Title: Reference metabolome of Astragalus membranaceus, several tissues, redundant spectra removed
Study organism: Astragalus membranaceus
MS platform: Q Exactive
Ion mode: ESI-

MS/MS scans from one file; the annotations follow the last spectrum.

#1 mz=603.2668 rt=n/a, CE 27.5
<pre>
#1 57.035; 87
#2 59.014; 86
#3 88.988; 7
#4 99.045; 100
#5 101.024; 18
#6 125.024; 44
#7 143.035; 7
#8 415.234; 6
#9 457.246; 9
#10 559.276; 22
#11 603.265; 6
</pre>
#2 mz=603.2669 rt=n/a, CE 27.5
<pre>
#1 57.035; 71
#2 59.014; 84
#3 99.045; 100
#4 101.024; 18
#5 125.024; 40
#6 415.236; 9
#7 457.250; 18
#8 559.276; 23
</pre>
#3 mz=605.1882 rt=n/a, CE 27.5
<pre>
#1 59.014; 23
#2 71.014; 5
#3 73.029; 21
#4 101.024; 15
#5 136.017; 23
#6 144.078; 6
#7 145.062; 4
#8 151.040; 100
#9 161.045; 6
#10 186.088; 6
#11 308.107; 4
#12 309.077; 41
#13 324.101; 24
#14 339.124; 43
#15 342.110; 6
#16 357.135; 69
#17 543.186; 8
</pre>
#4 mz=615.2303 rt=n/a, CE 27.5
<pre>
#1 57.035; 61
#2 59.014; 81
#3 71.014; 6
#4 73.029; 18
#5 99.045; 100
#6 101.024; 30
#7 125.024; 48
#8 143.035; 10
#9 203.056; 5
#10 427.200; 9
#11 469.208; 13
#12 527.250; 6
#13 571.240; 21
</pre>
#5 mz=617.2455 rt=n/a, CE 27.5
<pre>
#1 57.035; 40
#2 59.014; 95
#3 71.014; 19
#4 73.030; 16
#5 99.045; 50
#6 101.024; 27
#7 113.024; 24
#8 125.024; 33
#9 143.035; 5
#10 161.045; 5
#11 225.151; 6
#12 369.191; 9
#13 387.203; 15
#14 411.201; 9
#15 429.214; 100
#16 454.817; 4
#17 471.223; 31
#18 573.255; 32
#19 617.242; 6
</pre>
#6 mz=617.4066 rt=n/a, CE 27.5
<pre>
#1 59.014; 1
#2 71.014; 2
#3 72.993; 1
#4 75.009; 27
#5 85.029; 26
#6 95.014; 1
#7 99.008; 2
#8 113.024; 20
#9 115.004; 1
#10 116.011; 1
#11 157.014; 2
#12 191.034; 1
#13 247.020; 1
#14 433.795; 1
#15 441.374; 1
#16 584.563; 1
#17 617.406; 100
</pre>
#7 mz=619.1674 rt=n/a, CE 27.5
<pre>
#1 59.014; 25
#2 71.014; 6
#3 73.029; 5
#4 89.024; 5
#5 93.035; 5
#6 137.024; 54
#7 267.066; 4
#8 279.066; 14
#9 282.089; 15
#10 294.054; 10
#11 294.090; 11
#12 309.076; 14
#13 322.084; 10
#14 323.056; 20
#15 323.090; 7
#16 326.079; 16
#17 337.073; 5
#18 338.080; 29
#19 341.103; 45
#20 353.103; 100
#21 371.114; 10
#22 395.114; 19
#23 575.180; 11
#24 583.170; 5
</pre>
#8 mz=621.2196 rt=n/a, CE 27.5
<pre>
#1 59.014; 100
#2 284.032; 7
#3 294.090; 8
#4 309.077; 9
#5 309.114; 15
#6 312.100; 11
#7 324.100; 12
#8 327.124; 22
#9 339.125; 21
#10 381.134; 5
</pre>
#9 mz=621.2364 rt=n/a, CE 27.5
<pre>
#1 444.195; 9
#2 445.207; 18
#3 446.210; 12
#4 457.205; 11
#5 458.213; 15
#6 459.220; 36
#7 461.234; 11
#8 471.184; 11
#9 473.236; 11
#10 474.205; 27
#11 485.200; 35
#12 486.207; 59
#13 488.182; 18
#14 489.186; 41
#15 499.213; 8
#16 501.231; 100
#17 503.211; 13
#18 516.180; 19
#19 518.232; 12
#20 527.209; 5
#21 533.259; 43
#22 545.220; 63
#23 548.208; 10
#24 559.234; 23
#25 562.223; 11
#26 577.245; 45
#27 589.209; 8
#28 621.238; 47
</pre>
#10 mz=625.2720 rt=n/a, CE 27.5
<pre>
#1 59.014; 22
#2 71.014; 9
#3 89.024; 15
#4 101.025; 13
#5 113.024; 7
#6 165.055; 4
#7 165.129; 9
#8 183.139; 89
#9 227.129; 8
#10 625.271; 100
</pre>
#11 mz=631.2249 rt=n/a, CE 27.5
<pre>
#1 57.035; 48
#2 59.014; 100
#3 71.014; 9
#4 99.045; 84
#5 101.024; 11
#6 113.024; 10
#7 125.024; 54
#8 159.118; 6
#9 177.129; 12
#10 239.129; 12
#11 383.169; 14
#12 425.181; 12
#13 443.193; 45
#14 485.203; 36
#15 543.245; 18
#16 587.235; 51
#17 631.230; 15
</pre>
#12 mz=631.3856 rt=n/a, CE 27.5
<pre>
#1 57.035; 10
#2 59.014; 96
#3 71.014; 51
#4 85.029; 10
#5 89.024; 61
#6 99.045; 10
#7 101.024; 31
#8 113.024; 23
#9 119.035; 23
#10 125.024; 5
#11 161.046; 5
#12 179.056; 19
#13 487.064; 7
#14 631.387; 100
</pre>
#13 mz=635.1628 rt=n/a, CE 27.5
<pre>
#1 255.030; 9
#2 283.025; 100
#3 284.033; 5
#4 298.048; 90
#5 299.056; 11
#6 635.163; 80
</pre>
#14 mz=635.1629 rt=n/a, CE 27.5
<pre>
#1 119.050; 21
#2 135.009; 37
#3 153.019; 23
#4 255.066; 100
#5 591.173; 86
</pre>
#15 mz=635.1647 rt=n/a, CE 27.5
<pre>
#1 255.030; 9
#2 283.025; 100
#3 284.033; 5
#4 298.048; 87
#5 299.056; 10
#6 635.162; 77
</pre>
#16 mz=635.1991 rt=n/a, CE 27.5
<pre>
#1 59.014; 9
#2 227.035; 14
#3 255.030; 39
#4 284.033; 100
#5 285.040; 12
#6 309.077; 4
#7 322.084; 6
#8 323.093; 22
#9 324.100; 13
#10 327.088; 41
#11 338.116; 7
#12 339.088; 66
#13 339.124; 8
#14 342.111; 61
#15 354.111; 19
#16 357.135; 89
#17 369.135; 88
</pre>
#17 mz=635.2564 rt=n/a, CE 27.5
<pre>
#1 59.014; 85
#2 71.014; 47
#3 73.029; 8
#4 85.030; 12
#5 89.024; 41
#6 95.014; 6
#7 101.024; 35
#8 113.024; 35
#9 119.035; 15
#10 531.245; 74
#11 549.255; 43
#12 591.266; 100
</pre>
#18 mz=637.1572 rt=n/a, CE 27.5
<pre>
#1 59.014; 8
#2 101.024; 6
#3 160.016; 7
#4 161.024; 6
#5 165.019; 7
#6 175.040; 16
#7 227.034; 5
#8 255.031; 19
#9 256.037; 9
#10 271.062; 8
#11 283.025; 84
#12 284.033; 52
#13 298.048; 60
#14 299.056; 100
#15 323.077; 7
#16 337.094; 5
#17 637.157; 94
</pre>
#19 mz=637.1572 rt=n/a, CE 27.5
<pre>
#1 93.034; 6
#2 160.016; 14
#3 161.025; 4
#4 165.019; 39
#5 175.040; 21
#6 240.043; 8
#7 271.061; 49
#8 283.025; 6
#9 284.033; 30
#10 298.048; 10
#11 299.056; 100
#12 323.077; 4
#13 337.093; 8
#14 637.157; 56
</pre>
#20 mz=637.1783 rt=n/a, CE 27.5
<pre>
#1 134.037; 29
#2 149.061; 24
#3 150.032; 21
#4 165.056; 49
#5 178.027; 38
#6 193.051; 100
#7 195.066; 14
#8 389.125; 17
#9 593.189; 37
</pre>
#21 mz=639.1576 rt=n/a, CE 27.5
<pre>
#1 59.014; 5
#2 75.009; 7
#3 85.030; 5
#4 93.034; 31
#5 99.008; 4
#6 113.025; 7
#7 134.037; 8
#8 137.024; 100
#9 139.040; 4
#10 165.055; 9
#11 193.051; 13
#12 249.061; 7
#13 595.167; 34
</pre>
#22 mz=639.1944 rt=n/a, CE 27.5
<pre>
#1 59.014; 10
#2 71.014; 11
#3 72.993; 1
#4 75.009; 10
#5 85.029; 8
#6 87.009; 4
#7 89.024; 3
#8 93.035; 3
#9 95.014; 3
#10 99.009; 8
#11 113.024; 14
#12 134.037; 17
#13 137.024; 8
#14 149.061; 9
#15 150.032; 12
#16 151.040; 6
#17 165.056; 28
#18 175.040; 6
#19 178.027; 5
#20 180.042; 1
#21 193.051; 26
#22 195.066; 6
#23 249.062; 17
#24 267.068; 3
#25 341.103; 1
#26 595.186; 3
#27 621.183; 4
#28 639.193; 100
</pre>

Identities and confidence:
1 (603.2668): C28H43O14-; most likely C28H44O14 as [M-H]-. No structure assigned.
Annotated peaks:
603.265: precursor
559.276: C27H43O12-
457.246: C23H37O9-
415.234: C21H35O8-
143.035: C6H7O4-
125.024: C6H5O3-
101.024: C4H5O3-
99.045: C5H7O2-
88.988: C2HO4-
59.014: C2H3O2-
57.035: C3H5O-
2 (603.2669): C28H43O14-; most likely C28H44O14 as [M-H]-. No structure assigned.
Annotated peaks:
559.276: C27H43O12-
125.024: C6H5O3-
101.024: C4H5O3-
99.045: C5H7O2-
59.014: C2H3O2-
57.035: C3H5O-
3 (605.1882): C29H33O14-; most likely C29H34O14 as [M-H]-. No structure assigned. Likely class: Lignan glycosides.
Possible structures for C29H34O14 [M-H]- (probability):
COc1cc(C2OCC3C(c4ccc(OC5OC(COC(=O)CC(=O)O)C(O)C(O)C5O)c(OC)c4)OCC23)ccc1O (in silico) (0.22)
other (0.78)
Annotated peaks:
357.135: C20H21O6-
339.124: C20H19O5-
324.101: C19H16O5-•
309.077: C18H13O5-
161.045: C6H9O5-
151.040: C8H7O3-
136.017: C7H4O3-•
101.024: C4H5O3-
73.029: C3H5O2-
71.014: C3H3O2-
59.014: C2H3O2-
4 (615.2303): C28H39O15-; most likely C28H40O15 as [M-H]-. No structure assigned.
Annotated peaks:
571.240: C27H39O13-
527.250: C26H39O11-
469.208: C23H33O10-
203.056: C8H11O6-
143.035: C6H7O4-
125.024: C6H5O3-
101.024: C4H5O3-
99.045: C5H7O2-
73.029: C3H5O2-
71.014: C3H3O2-
59.014: C2H3O2-
57.035: C3H5O-
5 (617.2455): Ion formula C28H41O15-; adduct and structure open.
Annotated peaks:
617.242: precursor
573.255: C27H41O13-
471.223: C23H35O10-
429.214: C21H33O9-
387.203: C19H31O8-
369.191: C19H29O7-
225.151: C13H21O3-
161.045: C6H9O5-
143.035: C6H7O4-
125.024: C6H5O3-
113.024: C5H5O3-
101.024: C4H5O3-
99.045: C5H7O2-
73.030: C3H5O2-
71.014: C3H3O2-
59.014: C2H3O2-
57.035: C3H5O-
6 (617.4066): C36H57O8-; most likely C36H58O8 as [M-H]-. No structure assigned.
Annotated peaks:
617.406: precursor
441.374: C30H49O2-
157.014: C6H5O5-
115.004: C4H3O4-
113.024: C5H5O3-
99.008: C4H3O3-
95.014: C5H3O2-
85.029: C4H5O2-
75.009: C2H3O3-
72.993: C2HO3-
71.014: C3H3O2-
59.014: C2H3O2-
7 (619.1674): C29H31O15-; most likely C29H32O15 as [M-H]-. No structure assigned.
Annotated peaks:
395.114: C22H19O7-
371.114: C20H19O7-
353.103: C20H17O6-
341.103: C19H17O6-
338.080: C19H14O6-•
337.073: C19H13O6-
326.079: C18H14O6-•
323.056: C18H11O6-
294.090: C18H14O4-•
279.066: C17H11O4-
267.066: C16H11O4-
137.024: C7H5O3-
93.035: C6H5O-
89.024: C3H5O3-
73.029: C3H5O2-
71.014: C3H3O2-
59.014: C2H3O2-
8 (621.2196): C30H37O14-; most likely C29H36O12 as [M+HCOO]-. No structure assigned.
Annotated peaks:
381.134: C22H21O6-
339.125: C20H19O5-
327.124: C19H19O5-
324.100: C19H16O5-•
312.100: C18H16O5-•
309.114: C19H17O4-
309.077: C18H13O5-
59.014: C2H3O2-
9 (621.2364): C35H33N4O7-; most likely C35H34N4O7 as [M-H]-. No structure assigned. Likely class: Tetrapyrroles and derivatives.
Annotated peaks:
621.238: precursor
589.209: C34H29N4O6-
577.245: C34H33N4O5-
559.234: C34H31N4O4-
548.208: C34H30NO6-
545.220: C33H29N4O4-
516.180: C28H26N3O7-
503.211: C31H27N4O3-
489.186: C34H23N3O-•
488.182: C27H26N3O6-
485.200: C31H25N4O2-
474.205: C27H28N3O5-
473.236: C31H29N4O-
471.184: C30H23N4O2-
459.220: C30H27N4O-
458.213: C32H28NO2-
446.210: C26H28N3O4-
445.207: C31H27NO2-•
10 (625.2720): Ion formula C27H45O16-; adduct and structure open.
Annotated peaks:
625.271: precursor
227.129: C12H19O4-
183.139: C11H19O2-
165.129: C11H17O-
165.055: C9H9O3-
113.024: C5H5O3-
101.025: C4H5O3-
89.024: C3H5O3-
71.014: C3H3O2-
59.014: C2H3O2-
11 (631.2249): Ion formula C28H39O16-; adduct and structure open.
Annotated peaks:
631.230: precursor
587.235: C27H39O14-
543.245: C26H39O12-
485.203: C23H33O11-
443.193: C21H31O10-
239.129: C13H19O4-
177.129: C12H17O-
159.118: C12H15-
125.024: C6H5O3-
113.024: C5H5O3-
101.024: C4H5O3-
99.045: C5H7O2-
71.014: C3H3O2-
59.014: C2H3O2-
57.035: C3H5O-
12 (631.3856): C36H55O9-; most likely C36H56O9 as [M-H]-. No structure assigned.
Annotated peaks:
631.387: precursor
179.056: C6H11O6-
161.046: C6H9O5-
125.024: C6H5O3-
119.035: C4H7O4-
113.024: C5H5O3-
101.024: C4H5O3-
99.045: C5H7O2-
89.024: C3H5O3-
85.029: C4H5O2-
71.014: C3H3O2-
59.014: C2H3O2-
57.035: C3H5O-
13 (635.1628): C29H31O16-; most likely C29H32O16 as [M-H]-. No structure assigned. Likely class: Flavonoids.
Annotated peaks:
635.163: precursor
299.056: C16H11O6-
298.048: C16H10O6-•
14 (635.1629): C29H31O16-; most likely C29H32O16 as [M-H]-. No structure assigned. Likely class: Flavonoids.
Possible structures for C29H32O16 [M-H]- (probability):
O=C(O)CC(=O)OCC1OC(Oc2ccc(C3CC(=O)c4ccc(O)cc4O3)cc2)C(OC2OCC(O)(CO)C2O)C(O)C1O (in silico) (0.08)
O=C(O)CC(=O)OCC1OC(Oc2ccc(C=CC(=O)c3ccc(O)cc3O)cc2)C(OC2OCC(O)(CO)C2O)C(O)C1O (in silico) (0.08)
other (0.84)
Annotated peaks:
591.173: C28H31O14-
255.066: C15H11O4-
153.019: C7H5O4-
119.050: C8H7O-
15 (635.1647): C29H31O16-; most likely C29H32O16 as [M-H]-. No structure assigned. Likely class: Flavonoids.
Annotated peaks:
635.162: precursor
299.056: C16H11O6-
298.048: C16H10O6-•
16 (635.1991): C30H35O15-; most likely C30H36O15 as [M-H]-. No structure assigned.
Annotated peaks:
369.135: C21H21O6-
357.135: C20H21O6-
354.111: C20H18O6-•
342.111: C19H18O6-•
339.124: C20H19O5-
339.088: C19H15O6-
327.088: C18H15O6-
324.100: C19H16O5-•
323.093: C19H15O5-
309.077: C18H13O5-
285.040: C15H9O6-
284.033: C15H8O6-•
227.035: C13H7O4-
59.014: C2H3O2-
17 (635.2564): C28H43O16-; most likely C28H44O16 as [M-H]-. No structure assigned.
Annotated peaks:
591.266: C27H43O14-
549.255: C25H41O13-
531.245: C25H39O12-
119.035: C4H7O4-
113.024: C5H5O3-
101.024: C4H5O3-
95.014: C5H3O2-
89.024: C3H5O3-
85.030: C4H5O2-
73.029: C3H5O2-
71.014: C3H3O2-
59.014: C2H3O2-
18 (637.1572): C32H29O14-; most likely C32H30O14 as [M-H]-. No structure assigned. Likely class: Flavonoids.
Annotated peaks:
637.157: precursor
337.094: C16H17O8-
323.077: C15H15O8-
299.056: C16H11O6-
298.048: C16H10O6-•
284.033: C15H8O6-•
271.062: C15H11O5-
227.034: C13H7O4-
175.040: C10H7O3-
165.019: C8H5O4-
161.024: C9H5O3-
101.024: C4H5O3-
59.014: C2H3O2-
19 (637.1572): C32H29O14-; most likely C32H30O14 as [M-H]-. No structure assigned. Likely class: Flavonoids.
Annotated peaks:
637.157: precursor
337.093: C16H17O8-
323.077: C15H15O8-
299.056: C16H11O6-
284.033: C15H8O6-•
271.061: C15H11O5-
175.040: C10H7O3-
165.019: C8H5O4-
161.025: C9H5O3-
93.034: C6H5O-
20 (637.1783): C29H33O16-; most likely C29H34O16 as [M-H]-. No structure assigned.
Annotated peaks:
593.189: C28H33O14-
389.125: C20H21O8-
195.066: C10H11O4-
193.051: C10H9O4-
178.027: C9H6O4-•
165.056: C9H9O3-
150.032: C8H6O3-•
149.061: C9H9O2-
134.037: C8H6O2-•
21 (639.1576): Ion formula C28H31O17-; adduct and structure open.
Annotated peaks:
595.167: C27H31O15-
193.051: C10H9O4-
165.055: C9H9O3-
139.040: C7H7O3-
137.024: C7H5O3-
113.025: C5H5O3-
99.008: C4H3O3-
93.034: C6H5O-
85.030: C4H5O2-
75.009: C2H3O3-
59.014: C2H3O2-
22 (639.1944): C29H35O16-; most likely C29H36O16 as [M-H]-. No structure assigned. Likely class: Lignan glycosides.
Possible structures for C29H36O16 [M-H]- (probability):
COc1cc(C(O)C(CO)Oc2ccc(C=CC(=O)OCC(O)COC3OC(C(=O)O)C(O)C(O)C3O)cc2OC)ccc1O (0.43)
other (0.57)
Annotated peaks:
639.193: precursor
621.183: C29H33O15-
341.103: C19H17O6-
249.062: C9H13O8-
195.066: C10H11O4-
193.051: C10H9O4-
178.027: C9H6O4-•
175.040: C10H7O3-
165.056: C9H9O3-
151.040: C8H7O3-
150.032: C8H6O3-•
149.061: C9H9O2-
137.024: C7H5O3-
134.037: C8H6O2-•
113.024: C5H5O3-
99.009: C4H3O3-
95.014: C5H3O2-
93.035: C6H5O-
89.024: C3H5O3-
87.009: C3H3O3-
85.029: C4H5O2-
75.009: C2H3O3-
72.993: C2HO3-
71.014: C3H3O2-
59.014: C2H3O2-
